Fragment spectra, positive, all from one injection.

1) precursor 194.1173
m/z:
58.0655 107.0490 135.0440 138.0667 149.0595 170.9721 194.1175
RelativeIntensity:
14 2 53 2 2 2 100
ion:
[C3H8N+] [C7H7O+] [C8H7O2+] - - - [C11H16NO2+ precursor]
Best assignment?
The ion is C11H16NO2+. May be an in-source fragment. Confidence 1.00. It comes off at 2.6 min.

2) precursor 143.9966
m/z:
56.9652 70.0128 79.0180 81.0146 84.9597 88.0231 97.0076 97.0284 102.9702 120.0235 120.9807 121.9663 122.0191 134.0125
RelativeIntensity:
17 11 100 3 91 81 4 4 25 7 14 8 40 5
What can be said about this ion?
Not annotated. It comes off at 3.9 min.

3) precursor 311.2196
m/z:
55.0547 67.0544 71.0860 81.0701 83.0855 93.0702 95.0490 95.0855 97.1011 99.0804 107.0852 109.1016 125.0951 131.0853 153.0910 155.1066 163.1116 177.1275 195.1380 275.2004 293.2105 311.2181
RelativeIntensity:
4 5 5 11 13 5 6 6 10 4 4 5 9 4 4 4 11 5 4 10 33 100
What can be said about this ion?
Unknown. It comes off at 4.6 min.

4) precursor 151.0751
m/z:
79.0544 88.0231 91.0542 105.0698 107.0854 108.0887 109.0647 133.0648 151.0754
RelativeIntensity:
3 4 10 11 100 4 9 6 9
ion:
- - [C7H7+] [C8H9+] [C8H11+] - [C7H9O+] [C9H9O+] [C9H11O2+ precursor]
Identity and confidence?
C9H11O2+; most likely C9H10O2 as [M+H]+. No structure assigned. Confidence 0.99. It comes off at 4.1 min.
Candidates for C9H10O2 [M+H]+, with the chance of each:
3,4-Dimethylbenzoic acid, Cc1ccc(C(=O)O)cc1C, p=0.23
Hydrocinnamic acid, O=C(O)CCc1ccccc1, p=0.09
3,5-dimethylbenzoic acid, Cc1cc(C)cc(C(=O)O)c1, p=0.08
2,3-dimethylbenzoic acid, Cc1cccc(C(=O)O)c1C, p=0.07
2,4-dimethylbenzoic acid, Cc1ccc(C(=O)O)c(C)c1, p=0.05
none of these, p=0.48

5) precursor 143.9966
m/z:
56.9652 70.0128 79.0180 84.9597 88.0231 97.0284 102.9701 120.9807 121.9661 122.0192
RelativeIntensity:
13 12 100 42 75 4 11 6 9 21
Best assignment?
Unassigned. It comes off at 4.4 min.

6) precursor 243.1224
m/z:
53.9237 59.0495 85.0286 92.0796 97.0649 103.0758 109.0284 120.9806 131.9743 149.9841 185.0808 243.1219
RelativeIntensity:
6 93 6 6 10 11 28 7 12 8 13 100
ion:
- [C3H7O+] [C4H5O2+] - [C6H9O+] [C5H11O2+] [C6H5O2+] - - - [C9H13O4+] [C12H19O5+ precursor]
Best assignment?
The ion is C12H19O5+. Confidence 0.99. It comes off at 4.7 min.

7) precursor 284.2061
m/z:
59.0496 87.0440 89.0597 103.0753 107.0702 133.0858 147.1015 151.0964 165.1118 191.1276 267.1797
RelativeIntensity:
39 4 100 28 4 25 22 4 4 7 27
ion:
[C3H7O+] - [C4H9O2+] [C5H11O2+] [C4H11O3+] [C6H13O3+] [C7H15O3+] [C6H15O4+] - [C9H19O4+] [C12H27O6+]
What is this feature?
C12H30NO6+; most likely C12H26O6 as [M+NH4]+. No structure assigned. Confidence 1.00. It comes off at 2.3 min.
Candidates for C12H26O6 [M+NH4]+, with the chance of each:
CC(CO)OCC(C)OCCOCCOCCO (in silico), p=0.05
CC(O)COC(C)COCCOCCOCCO (in silico), p=0.05
COCCOCCOCCOCCOC(C)CO, p=0.03
none of these, p=0.87

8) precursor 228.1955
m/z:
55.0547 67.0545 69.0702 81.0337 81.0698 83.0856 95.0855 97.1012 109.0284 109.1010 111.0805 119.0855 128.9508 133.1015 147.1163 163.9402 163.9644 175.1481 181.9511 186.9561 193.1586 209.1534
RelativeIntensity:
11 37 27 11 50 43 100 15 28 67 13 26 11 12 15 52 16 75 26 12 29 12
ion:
[C4H7+] [C5H7+] [C5H9+] [C5H5O+] [C6H9+] [C6H11+] [C7H11+] [C7H13+] - [C8H13+] [C7H11O+] [C9H11+] - [C10H13+] [C11H15+] - - [C13H19+] - - [C13H21O+] -
Best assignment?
The ion is C13H26NO2+. Confidence 1.00. It comes off at 4.6 min.

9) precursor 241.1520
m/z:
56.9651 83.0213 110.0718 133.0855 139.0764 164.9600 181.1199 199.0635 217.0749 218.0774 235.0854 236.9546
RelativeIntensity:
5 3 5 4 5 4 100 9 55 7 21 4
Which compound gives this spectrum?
No confident match or formula. It comes off at 2.7 min.

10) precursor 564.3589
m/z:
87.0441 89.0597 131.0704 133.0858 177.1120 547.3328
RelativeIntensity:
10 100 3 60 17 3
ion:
[C4H7O2+] [C4H9O2+] [C6H11O3+] [C6H13O3+] [C8H17O4+] [C24H51O13+]
Identity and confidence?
Level 2: dodecaethylene glycol | C24H50O13 | [M+NH4]+ | OCCOCCOCCOCCOCCOCCOCCOCCOCCOCCOCCOCCO. It comes off at 3.0 min.

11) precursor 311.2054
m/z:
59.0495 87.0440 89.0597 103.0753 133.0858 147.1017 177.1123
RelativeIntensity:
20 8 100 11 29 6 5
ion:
[C3H7O+] [C4H7O2+] [C4H9O2+] [C5H11O2+] [C6H13O3+] [C7H15O3+] [C8H17O4+]
What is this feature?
C14H31O7+; most likely C14H30O7 as [M+H]+. No structure assigned. Confidence 0.99. It comes off at 2.6 min.
Candidates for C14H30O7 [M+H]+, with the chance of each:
CC(O)COC(C)COCCOCCOCCOCCO (in silico), p=0.08
CC(CO)OCC(C)OCCOCCOCCOCCO (in silico), p=0.07
CC(O)COCCOCCOCCOCCOCC(C)O (in silico), p=0.03
none of these, p=0.82

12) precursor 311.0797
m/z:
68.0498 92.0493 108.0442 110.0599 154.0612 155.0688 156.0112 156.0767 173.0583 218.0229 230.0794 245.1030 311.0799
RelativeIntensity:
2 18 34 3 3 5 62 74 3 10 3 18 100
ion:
- [C6H6N+] [C6H6NO+] [C6H8NO+] [C6H8N3O2+] - [C6H6NO2S+] [C6H10N3O2+] - [C6H8N3O4S+] - [C12H13N4O2+] [C12H15N4O4S+ precursor]
Identity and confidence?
Sulfadimethoxine, C12H14N4O4S, [M+H]+, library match (level 2). SMILES COc1cc(NS(=O)(=O)c2ccc(N)cc2)nc(OC)n1 The spectrum does not separate it from Sulfadoxine (COc1ncnc(NS(=O)(=O)c2ccc(N)cc2)c1OC). It comes off at 3.6 min.

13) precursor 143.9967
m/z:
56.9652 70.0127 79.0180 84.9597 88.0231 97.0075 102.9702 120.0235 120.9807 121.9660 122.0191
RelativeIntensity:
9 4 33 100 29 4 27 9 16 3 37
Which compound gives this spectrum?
No confident match or formula. It comes off at 2.9 min.

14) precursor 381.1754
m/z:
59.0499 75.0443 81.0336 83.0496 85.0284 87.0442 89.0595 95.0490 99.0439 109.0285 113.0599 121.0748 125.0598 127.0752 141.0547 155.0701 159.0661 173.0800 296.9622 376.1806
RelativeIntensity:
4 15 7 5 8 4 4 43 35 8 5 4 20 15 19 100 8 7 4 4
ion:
[C3H7O+] [C3H7O2+] [C5H5O+] [C5H7O+] [C4H5O2+] - - [C6H7O+] [C5H7O2+] [C6H5O2+] [C6H9O2+] - [C7H9O2+] [C7H11O2+] [C7H9O3+] [C8H11O3+] [C7H11O4+] [C8H13O4+] - -
Annotation?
The ion is C16H29O10+. Confidence 0.98. It comes off at 4.2 min.
Candidates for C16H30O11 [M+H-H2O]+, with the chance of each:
COCC1OC(OC2C(COC)OC(O)C(OC)C2O)C(OC)C(O)C1O, p=0.30
COCC1OC(OC2C(COC)OC(O)C(O)C2OC)C(O)C(OC)C1O, p=0.12
none of these, p=0.58

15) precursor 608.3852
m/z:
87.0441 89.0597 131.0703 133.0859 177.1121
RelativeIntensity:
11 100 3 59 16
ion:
[C4H7O2+] [C4H9O2+] - [C6H13O3+] [C8H17O4+]
Identity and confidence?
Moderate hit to HO-PEG13-OH, OCCOCCOCCOCCOCCOCCOCCOCCOCCOCCOCCOCCOCCO; C26H54O14 as [M+NH4]+. The formula is firmer than the structure. It comes off at 3.0 min.

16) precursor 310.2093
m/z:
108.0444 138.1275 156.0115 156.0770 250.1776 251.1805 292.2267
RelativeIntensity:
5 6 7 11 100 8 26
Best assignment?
Not annotated. It comes off at 3.7 min.

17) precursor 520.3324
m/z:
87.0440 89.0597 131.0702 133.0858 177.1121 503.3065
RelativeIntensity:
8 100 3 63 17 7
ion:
[C4H7O2+] [C4H9O2+] [C6H11O3+] [C6H13O3+] [C8H17O4+] [C22H47O12+]
Which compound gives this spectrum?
Neutral formula C22H46O12 ([M+NH4]+); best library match undecaethylene glycol, SMILES C(COCCOCCOCCOCCOCCOCCOCCOCCOCCO)OCCO. It comes off at 2.9 min.

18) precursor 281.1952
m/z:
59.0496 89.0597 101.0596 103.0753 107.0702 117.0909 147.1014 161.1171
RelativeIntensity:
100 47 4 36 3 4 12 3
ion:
[C3H7O+] [C4H9O2+] - [C5H11O2+] - [C6H13O2+] [C7H15O3+] [C8H17O3+]
What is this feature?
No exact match. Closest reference: 2,5,8,11,14-Pentaoxahexadecan-16-ol, COCCOCCOCCOCCOCCO ([M+H]+ 253.1646), shifted by +28.0313 (+C2H4). 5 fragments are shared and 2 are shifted. That gives C13H28O6 ([M+H]+). The formula is firmer than the structure. It comes off at 2.7 min.

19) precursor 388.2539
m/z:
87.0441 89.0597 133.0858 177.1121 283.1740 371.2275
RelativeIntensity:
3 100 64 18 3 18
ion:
- [C4H9O2+] [C6H13O3+] [C8H17O4+] - [C16H35O9+]
Identity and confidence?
C16H34O9, seen as [M+NH4]+; assigned to Octaethylene glycol, OCCOCCOCCOCCOCCOCCOCCOCCO. Class: Organooxygen compounds. Confidence 0.90. It comes off at 2.4 min.
Candidates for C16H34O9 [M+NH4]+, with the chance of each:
Octaethylene glycol, OCCOCCOCCOCCOCCOCCOCCOCCO, p=0.90
none of these, p=0.10

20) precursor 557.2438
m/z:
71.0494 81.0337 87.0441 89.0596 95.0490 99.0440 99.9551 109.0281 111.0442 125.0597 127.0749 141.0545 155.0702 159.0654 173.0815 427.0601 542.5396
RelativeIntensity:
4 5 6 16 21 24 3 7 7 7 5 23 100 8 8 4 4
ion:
- [C5H5O+] [C4H7O2+] [C4H9O2+] [C6H7O+] [C5H7O2+] - [C6H5O2+] [C6H7O2+] [C7H9O2+] [C7H11O2+] [C7H9O3+] [C8H11O3+] [C7H11O4+] [C8H13O4+] - -
Which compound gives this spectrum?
The ion is C23H41O15+. Confidence 0.97. It comes off at 4.3 min.

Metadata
Source: Homo sapiens
Instrument: Q Exactive
Preparation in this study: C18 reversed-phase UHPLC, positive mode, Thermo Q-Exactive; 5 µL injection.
Time: 19:00
Method: C18 reversed-phase, positive mode, Q Exactive
Dataset: SEED - - part 1 Jan 2018
Keywords: SEED, Human
Repository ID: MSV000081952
